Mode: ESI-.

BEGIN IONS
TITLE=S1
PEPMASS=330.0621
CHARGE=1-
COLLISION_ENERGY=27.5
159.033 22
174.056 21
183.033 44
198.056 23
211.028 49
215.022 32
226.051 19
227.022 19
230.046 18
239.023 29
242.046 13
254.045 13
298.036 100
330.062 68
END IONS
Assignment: Peaks explained: 298.036 C15H8NO6-, 242.046 C13H8NO4-, 230.046 C12H8NO4-, 226.051 C13H8NO3-, 198.056 C12H8NO2-, 174.056 C10H8NO2-. Likely formula C16H13NO7 ([M-H]-, ion C16H12NO7-).

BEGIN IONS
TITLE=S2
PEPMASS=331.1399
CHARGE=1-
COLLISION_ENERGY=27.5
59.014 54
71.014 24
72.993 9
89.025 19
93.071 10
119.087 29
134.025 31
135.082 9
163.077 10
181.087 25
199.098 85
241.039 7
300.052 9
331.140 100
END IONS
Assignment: Peaks explained: 199.098 C10H15O4-, 59.014 C2H3O2-. Likely formula C15H24O8 ([M-H]-, ion C15H23O8-).

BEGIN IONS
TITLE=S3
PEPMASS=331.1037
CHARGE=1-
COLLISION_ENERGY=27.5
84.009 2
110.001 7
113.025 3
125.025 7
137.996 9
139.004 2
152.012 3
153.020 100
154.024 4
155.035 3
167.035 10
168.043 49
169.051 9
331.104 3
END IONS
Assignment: Main product ions: 169.051 C8H9O4-, 167.035 C8H7O4-, 153.020 C7H5O4-, 125.025 C6H5O3-. Ion formula C14H19O9-; adduct and structure open. Class: Organooxygen compounds.

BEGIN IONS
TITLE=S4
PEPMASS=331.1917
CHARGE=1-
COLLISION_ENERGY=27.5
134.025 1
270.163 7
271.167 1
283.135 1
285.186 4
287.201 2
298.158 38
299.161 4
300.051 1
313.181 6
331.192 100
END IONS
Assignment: Fragment formulas: 313.181 C20H25O3-, 287.201 C19H27O2-, 285.186 C19H25O2-. Ion formula C20H27O4-; adduct and structure open.

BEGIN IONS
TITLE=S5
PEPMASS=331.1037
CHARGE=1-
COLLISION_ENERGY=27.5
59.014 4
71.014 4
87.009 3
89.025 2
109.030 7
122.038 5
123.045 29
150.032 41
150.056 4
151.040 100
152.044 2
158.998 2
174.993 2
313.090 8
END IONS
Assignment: Assigned ions: 151.040 C8H7O3-, 123.045 C7H7O2-, 109.030 C6H5O2-, 59.014 C2H3O2-. Likely formula C14H20O9 ([M-H]-, ion C14H19O9-).
Possible structures for C14H20O9 [M-H]- (probability): OCC1OC(OCC(O)c2ccc(O)c(O)c2)C(O)C(O)C1O (in silico) 0.10; none of these 0.90

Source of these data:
Species named by the depositors: Aconitum carmichaelii
MS platform: Q Exactive
Dataset: Reference metabolome of Aconitum carmichaelii, several tissues, redundant spectra removed
